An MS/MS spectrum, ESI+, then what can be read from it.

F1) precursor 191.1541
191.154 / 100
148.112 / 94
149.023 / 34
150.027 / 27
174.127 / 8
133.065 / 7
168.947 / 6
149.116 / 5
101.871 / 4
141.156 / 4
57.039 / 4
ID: Likely formula C12H18N2 ([M+H]+, ion C12H19N2+). RT 6.7 min.
Peaks: 148.112 = C10H14N+ | 174.127 = C12H16N+ | 191.154 = C12H19N2+ precursor

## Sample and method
Organism or sample type: Rattus
MS platform: Q Exactive
Preparation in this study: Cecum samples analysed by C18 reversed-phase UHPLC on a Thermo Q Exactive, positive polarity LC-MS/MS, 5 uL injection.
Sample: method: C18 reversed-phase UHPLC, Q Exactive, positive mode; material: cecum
Dataset: SEED - Rat Cecum
Tags: SEED, CMI, rat, cecum
